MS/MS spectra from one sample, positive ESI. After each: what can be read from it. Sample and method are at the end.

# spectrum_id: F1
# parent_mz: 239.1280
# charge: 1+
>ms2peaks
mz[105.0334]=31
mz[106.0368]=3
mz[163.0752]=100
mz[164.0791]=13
C13H19O4+; most likely C13H18O4 as [M+H]+. No structure assigned. Retention 3.8 min.
Possible structures for C13H18O4 [M+H]+ (probability): 1-(2-hydroxypropoxy)propan-2-yl benzoate, CC(O)COCC(C)OC(=O)c1ccccc1, p=0.30; 3-(3-hydroxypropoxy)propyl benzoate, O=C(OCCCOCCCO)c1ccccc1, p=0.12; 2-(2-hydroxypropoxy)propyl benzoate, CC(O)COC(C)COC(=O)c1ccccc1, p=0.06; 1-(1-hydroxypropan-2-yloxy)propan-2-yl benzoate, CC(CO)OCC(C)OC(=O)c1ccccc1, p=0.06; 2-(1-hydroxypropan-2-yloxy)propyl benzoate, CC(CO)OC(C)COC(=O)c1ccccc1, p=0.03; something else, p=0.43
Peak assignments: 105.0334 C7H5O+; 163.0752 C10H11O2+ (loss of C3H8O2)

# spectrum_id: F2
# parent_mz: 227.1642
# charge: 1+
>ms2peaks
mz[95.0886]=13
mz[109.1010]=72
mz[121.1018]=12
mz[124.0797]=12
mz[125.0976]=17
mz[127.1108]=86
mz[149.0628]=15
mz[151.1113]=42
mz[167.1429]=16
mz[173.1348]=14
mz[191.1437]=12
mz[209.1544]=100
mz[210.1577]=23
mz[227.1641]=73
The ion is C13H23O3+. Retention 2.8 min.
Peak assignments: 109.1010 C8H13+; 121.1018 C9H13+; 127.1108 C8H15O+; 151.1113 C10H15O+ (loss of C3H8O2); 167.1429 C11H19O+ (loss of C2H4O2); 191.1437 C13H19O+ (loss of 2 H2O); 209.1544 C13H21O2+ (loss of H2O); 227.1641 C13H23O3+ (precursor)

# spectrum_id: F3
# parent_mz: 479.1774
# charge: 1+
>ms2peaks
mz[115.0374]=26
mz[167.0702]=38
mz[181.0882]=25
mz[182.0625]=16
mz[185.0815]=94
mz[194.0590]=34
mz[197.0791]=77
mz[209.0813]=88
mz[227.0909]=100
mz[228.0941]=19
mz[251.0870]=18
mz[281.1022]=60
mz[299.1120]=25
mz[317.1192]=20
Tentative: Kelampayoside A (C20H30O13, [M+H]+), COc1cc(OC2OC(COC3OCC(O)(CO)C3O)C(O)C(O)C2O)cc(OC)c1OC, or a close isomer. Could also be 2-[(3,4,5-trihydroxyoxan-2-yl)oxymethyl]-6-(3,4,5-trimethoxyphenoxy)oxane-3,4,5-triol (COc1cc(OC2OC(COC3OCC(O)C(O)C3O)C(O)C(O)C2O)cc(OC)c1OC). Retention 2.1 min.
Peak assignments: 167.0702 C9H11O3+; 185.0815 C9H13O4+; 209.0813 C11H13O4+; 227.0909 C11H15O5+; 281.1022 C14H17O6+; 299.1120 C14H19O7+

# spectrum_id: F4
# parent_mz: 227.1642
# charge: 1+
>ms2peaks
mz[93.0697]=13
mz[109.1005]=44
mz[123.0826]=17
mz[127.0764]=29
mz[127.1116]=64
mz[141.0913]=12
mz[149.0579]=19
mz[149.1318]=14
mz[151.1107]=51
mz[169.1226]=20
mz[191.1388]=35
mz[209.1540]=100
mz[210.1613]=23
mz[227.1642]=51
C13H23O3+; most likely C13H22O3 as [M+H]+. No structure assigned. Retention 2.8 min.
Peak assignments: 93.0697 C7H9+; 109.1005 C8H13+; 127.1116 C8H15O+; 141.0913 C8H13O2+ (loss of C5H10O); 149.1318 C11H17+ (loss of C2H6O3); 151.1107 C10H15O+ (loss of C3H8O2); 169.1226 C10H17O2+ (loss of C3H6O); 209.1540 C13H21O2+ (loss of H2O); 227.1642 C13H23O3+ (precursor)

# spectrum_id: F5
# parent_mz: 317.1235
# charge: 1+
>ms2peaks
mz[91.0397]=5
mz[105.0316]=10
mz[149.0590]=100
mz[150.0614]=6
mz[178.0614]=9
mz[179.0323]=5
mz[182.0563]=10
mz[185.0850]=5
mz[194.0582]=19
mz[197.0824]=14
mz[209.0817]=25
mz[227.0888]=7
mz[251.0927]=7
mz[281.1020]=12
The ion is C14H21O8+. May be an in-source fragment. Retention 2.1 min.
Peak assignments: 91.0397 C3H7O3+; 149.0590 C9H9O2+; 194.0582 C10H10O4+•; 209.0817 C11H13O4+; 281.1020 C14H17O6+ (loss of 2 H2O)

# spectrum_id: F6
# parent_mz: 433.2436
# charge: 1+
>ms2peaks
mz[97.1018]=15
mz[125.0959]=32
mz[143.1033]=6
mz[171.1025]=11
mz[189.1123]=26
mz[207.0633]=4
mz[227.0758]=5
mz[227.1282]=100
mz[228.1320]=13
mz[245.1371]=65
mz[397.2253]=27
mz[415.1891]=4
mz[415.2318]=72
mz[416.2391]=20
Ion formula probably C21H37O9+. Retention 4.2 min.
Peak assignments: 97.1018 C7H13+; 125.0959 C8H13O+; 189.1123 C9H17O4+; 227.0758 C7H15O8+; 227.1282 C12H19O4+; 245.1371 C12H21O5+; 415.2318 C21H35O8+ (loss of H2O); 416.2391 C21H36O8+•

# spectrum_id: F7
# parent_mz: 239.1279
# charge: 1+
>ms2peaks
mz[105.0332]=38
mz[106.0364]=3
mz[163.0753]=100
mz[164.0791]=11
C13H19O4+; most likely C13H18O4 as [M+H]+. No structure assigned. Retention 3.9 min.
Possible structures for C13H18O4 [M+H]+ (probability): 1-(2-hydroxypropoxy)propan-2-yl benzoate, CC(O)COCC(C)OC(=O)c1ccccc1, p=0.30; 3-(3-hydroxypropoxy)propyl benzoate, O=C(OCCCOCCCO)c1ccccc1, p=0.12; 2-(2-hydroxypropoxy)propyl benzoate, CC(O)COC(C)COC(=O)c1ccccc1, p=0.06; 1-(1-hydroxypropan-2-yloxy)propan-2-yl benzoate, CC(CO)OCC(C)OC(=O)c1ccccc1, p=0.06; 2-(1-hydroxypropan-2-yloxy)propyl benzoate, CC(CO)OC(C)COC(=O)c1ccccc1, p=0.03; something else, p=0.43
Peak assignments: 105.0332 C7H5O+; 163.0753 C10H11O2+ (loss of C3H8O2)

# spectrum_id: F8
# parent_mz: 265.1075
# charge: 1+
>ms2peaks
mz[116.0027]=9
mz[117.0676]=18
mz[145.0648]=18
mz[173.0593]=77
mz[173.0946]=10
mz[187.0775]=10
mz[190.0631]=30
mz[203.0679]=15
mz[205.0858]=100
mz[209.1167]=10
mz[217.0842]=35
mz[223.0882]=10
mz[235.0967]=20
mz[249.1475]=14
The ion is C14H17O5+. Retention 2.9 min.
Possible structures for C14H16O5 [M+H]+ (probability): COC(=O)C=CC=Cc1cc(OC)c(O)c(OC)c1, p=0.13; something else, p=0.87
Peak assignments: 145.0648 C10H9O+; 173.0593 C11H9O2+ (loss of C3H8O3); 190.0631 C11H10O3+•; 205.0858 C12H13O3+ (loss of C2H4O2); 209.1167 C12H17O3+ (loss of C2O2); 235.0967 C13H15O4+ (loss of CH2O)

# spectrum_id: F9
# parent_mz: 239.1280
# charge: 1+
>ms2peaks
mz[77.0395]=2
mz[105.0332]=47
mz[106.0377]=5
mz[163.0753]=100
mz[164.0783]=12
C13H19O4+; most likely C13H18O4 as [M+H]+. No structure assigned. Retention 3.8 min.
Possible structures for C13H18O4 [M+H]+ (probability): 1-(2-hydroxypropoxy)propan-2-yl benzoate, CC(O)COCC(C)OC(=O)c1ccccc1, p=0.30; 3-(3-hydroxypropoxy)propyl benzoate, O=C(OCCCOCCCO)c1ccccc1, p=0.12; 2-(2-hydroxypropoxy)propyl benzoate, CC(O)COC(C)COC(=O)c1ccccc1, p=0.06; 1-(1-hydroxypropan-2-yloxy)propan-2-yl benzoate, CC(CO)OCC(C)OC(=O)c1ccccc1, p=0.06; 2-(1-hydroxypropan-2-yloxy)propyl benzoate, CC(CO)OC(C)COC(=O)c1ccccc1, p=0.03; something else, p=0.43
Peak assignments: 105.0332 C7H5O+; 163.0753 C10H11O2+ (loss of C3H8O2)

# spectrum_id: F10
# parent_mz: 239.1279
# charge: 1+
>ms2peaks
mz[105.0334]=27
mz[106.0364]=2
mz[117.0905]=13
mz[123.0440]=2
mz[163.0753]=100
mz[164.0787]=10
C13H19O4+; most likely C13H18O4 as [M+H]+. No structure assigned. Retention 4.0 min.
Possible structures for C13H18O4 [M+H]+ (probability): 1-(2-hydroxypropoxy)propan-2-yl benzoate, CC(O)COCC(C)OC(=O)c1ccccc1, p=0.30; 3-(3-hydroxypropoxy)propyl benzoate, O=C(OCCCOCCCO)c1ccccc1, p=0.12; 2-(2-hydroxypropoxy)propyl benzoate, CC(O)COC(C)COC(=O)c1ccccc1, p=0.06; 1-(1-hydroxypropan-2-yloxy)propan-2-yl benzoate, CC(CO)OCC(C)OC(=O)c1ccccc1, p=0.06; 2-(1-hydroxypropan-2-yloxy)propyl benzoate, CC(CO)OC(C)COC(=O)c1ccccc1, p=0.03; something else, p=0.43
Peak assignments: 105.0334 C7H5O+; 117.0905 C6H13O2+; 163.0753 C10H11O2+ (loss of C3H8O2)

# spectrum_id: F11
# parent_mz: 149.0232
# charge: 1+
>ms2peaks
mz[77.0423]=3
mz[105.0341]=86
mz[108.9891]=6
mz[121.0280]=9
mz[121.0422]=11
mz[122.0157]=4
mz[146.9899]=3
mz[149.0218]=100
The ion is C8H5O3+. Retention 4.5 min.
Peak assignments: 105.0341 C7H5O+ (loss of CO2); 121.0280 C7H5O2+ (loss of CO); 149.0218 C8H5O3+ (precursor)

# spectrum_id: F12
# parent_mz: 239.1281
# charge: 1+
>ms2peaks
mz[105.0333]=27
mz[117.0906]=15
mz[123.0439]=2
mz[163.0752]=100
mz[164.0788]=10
C13H19O4+; most likely C13H18O4 as [M+H]+. No structure assigned. Retention 4.0 min.
Possible structures for C13H18O4 [M+H]+ (probability): 1-(2-hydroxypropoxy)propan-2-yl benzoate, CC(O)COCC(C)OC(=O)c1ccccc1, p=0.30; 3-(3-hydroxypropoxy)propyl benzoate, O=C(OCCCOCCCO)c1ccccc1, p=0.12; 2-(2-hydroxypropoxy)propyl benzoate, CC(O)COC(C)COC(=O)c1ccccc1, p=0.06; 1-(1-hydroxypropan-2-yloxy)propan-2-yl benzoate, CC(CO)OCC(C)OC(=O)c1ccccc1, p=0.06; 2-(1-hydroxypropan-2-yloxy)propyl benzoate, CC(CO)OC(C)COC(=O)c1ccccc1, p=0.03; something else, p=0.43
Peak assignments: 105.0333 C7H5O+; 117.0906 C6H13O2+; 163.0752 C10H11O2+ (loss of C3H8O2)

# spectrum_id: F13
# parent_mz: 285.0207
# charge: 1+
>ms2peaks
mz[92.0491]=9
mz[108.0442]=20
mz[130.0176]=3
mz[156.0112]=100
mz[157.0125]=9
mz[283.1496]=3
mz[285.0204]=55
Sulfachloropyridazine, C10H9ClN4O2S, [M+H]+, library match (level 2). SMILES c1(N)ccc(S(=O)(=O)Nc2ccc(Cl)nn2)cc1 The spectrum does not separate it from Sulfaclozine (Nc1ccc(S(=O)(=O)Nc2cncc(Cl)n2)cc1). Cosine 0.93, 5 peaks. Retention 2.5 min.
Peak assignments: 92.0491 C6H6N+; 108.0442 C6H6NO+; 156.0112 C6H6NO2S+; 285.0204 C10H10ClN4O2S+ (precursor)

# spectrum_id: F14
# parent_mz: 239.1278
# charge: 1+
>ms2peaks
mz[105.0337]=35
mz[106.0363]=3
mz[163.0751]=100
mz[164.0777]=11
C13H19O4+; most likely C13H18O4 as [M+H]+. No structure assigned. Class: Benzene and substituted derivatives. Retention 3.9 min.
Possible structures for C13H18O4 [M+H]+ (probability): 1-(2-hydroxypropoxy)propan-2-yl benzoate, CC(O)COCC(C)OC(=O)c1ccccc1, p=0.30; 3-(3-hydroxypropoxy)propyl benzoate, O=C(OCCCOCCCO)c1ccccc1, p=0.12; 2-(2-hydroxypropoxy)propyl benzoate, CC(O)COC(C)COC(=O)c1ccccc1, p=0.06; 1-(1-hydroxypropan-2-yloxy)propan-2-yl benzoate, CC(CO)OCC(C)OC(=O)c1ccccc1, p=0.06; 2-(1-hydroxypropan-2-yloxy)propyl benzoate, CC(CO)OC(C)COC(=O)c1ccccc1, p=0.03; something else, p=0.43
Peak assignments: 105.0337 C7H5O+; 163.0751 C10H11O2+ (loss of C3H8O2)

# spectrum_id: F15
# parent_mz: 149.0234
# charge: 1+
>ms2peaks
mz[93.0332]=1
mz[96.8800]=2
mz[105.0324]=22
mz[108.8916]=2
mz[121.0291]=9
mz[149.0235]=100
The ion is C8H5O3+. Retention 4.5 min.
Peak assignments: 93.0332 C6H5O+ (loss of C2O2); 105.0324 C7H5O+ (loss of CO2); 121.0291 C7H5O2+ (loss of CO); 149.0235 C8H5O3+ (precursor)

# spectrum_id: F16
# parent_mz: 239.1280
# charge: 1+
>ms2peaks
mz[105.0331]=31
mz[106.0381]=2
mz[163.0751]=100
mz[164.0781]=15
C13H19O4+; most likely C13H18O4 as [M+H]+. No structure assigned. Retention 3.8 min.
Possible structures for C13H18O4 [M+H]+ (probability): 1-(2-hydroxypropoxy)propan-2-yl benzoate, CC(O)COCC(C)OC(=O)c1ccccc1, p=0.30; 3-(3-hydroxypropoxy)propyl benzoate, O=C(OCCCOCCCO)c1ccccc1, p=0.12; 2-(2-hydroxypropoxy)propyl benzoate, CC(O)COC(C)COC(=O)c1ccccc1, p=0.06; 1-(1-hydroxypropan-2-yloxy)propan-2-yl benzoate, CC(CO)OCC(C)OC(=O)c1ccccc1, p=0.06; 2-(1-hydroxypropan-2-yloxy)propyl benzoate, CC(CO)OC(C)COC(=O)c1ccccc1, p=0.03; something else, p=0.43
Peak assignments: 105.0331 C7H5O+; 163.0751 C10H11O2+ (loss of C3H8O2)

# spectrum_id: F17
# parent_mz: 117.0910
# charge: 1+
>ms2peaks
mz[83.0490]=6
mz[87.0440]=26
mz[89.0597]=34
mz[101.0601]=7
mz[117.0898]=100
C6H13O2+; most likely C6H12O2 as [M+H]+. No structure assigned. Retention 3.3 min.
Possible structures for C6H12O2 [M+H]+ (probability): Butyl acetate, CCCCOC(C)=O, p=0.38; (3-ethyloxetan-2-yl)methanol, CCC1COC1CO, p=0.13; Ethyl isobutyrate, CCOC(=O)C(C)C, p=0.13; something else, p=0.36
Peak assignments: 83.0490 C5H7O+ (loss of CH6O); 87.0440 C4H7O2+ (loss of C2H6); 89.0597 C4H9O2+ (loss of C2H4); 101.0601 C5H9O2+ (loss of CH4); 117.0898 C6H13O2+ (precursor)

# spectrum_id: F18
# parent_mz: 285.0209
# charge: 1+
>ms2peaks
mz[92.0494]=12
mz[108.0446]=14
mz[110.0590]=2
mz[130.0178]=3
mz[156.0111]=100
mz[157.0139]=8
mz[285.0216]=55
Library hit: Sulfachloropyridazine; C10H9ClN4O2S; [M+H]+; O=S(=O)(Nc1ccc(Cl)nn1)c1ccc(N)cc1. Could also be Sulfaclozine (Nc1ccc(S(=O)(=O)Nc2cncc(Cl)n2)cc1). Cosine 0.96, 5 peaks. Retention 2.6 min.
Peak assignments: 92.0494 C6H6N+; 108.0446 C6H6NO+; 110.0590 C6H8NO+; 156.0111 C6H6NO2S+; 285.0216 C10H10ClN4O2S+ (precursor)

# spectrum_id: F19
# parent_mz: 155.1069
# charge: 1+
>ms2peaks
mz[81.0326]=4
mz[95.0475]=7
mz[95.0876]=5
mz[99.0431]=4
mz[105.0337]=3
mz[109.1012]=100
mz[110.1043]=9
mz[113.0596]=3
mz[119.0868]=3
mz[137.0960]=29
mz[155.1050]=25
C9H15O2+; most likely C9H14O2 as [M+H]+. No structure assigned. Retention 4.2 min.
Possible structures for C9H14O2 [M+H]+ (probability): 2-nonen-4-olide, CCCCCC1C=CC(=O)O1, p=0.43; 2-butan-2-yl-2,3-dihydropyran-6-one, CCC(C)C1CC=CC(=O)O1, p=0.05; 2-butyl-3-methyl-2H-furan-5-one, CCCCC1OC(=O)C=C1C, p=0.03; something else, p=0.49
Peak assignments: 99.0431 C5H7O2+ (loss of C4H8); 109.1012 C8H13+ (loss of CH2O2); 137.0960 C9H13O+ (loss of H2O); 155.1050 C9H15O2+ (precursor)

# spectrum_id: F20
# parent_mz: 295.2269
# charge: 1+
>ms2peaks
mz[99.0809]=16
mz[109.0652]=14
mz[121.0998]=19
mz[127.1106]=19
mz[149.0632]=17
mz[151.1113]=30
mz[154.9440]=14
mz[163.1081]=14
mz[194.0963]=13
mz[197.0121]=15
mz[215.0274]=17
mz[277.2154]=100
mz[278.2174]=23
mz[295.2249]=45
The ion is C18H31O3+. Retention 4.0 min.
Peak assignments: 99.0809 C6H11O+; 109.0652 C7H9O+; 127.1106 C8H15O+; 151.1113 C10H15O+; 277.2154 C18H29O2+ (loss of H2O); 295.2249 C18H31O3+ (precursor)

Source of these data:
Source: Homo sapiens
Mass spectrometer: maXis
Run details: material: feces
Study: Danone fermentation study
Repository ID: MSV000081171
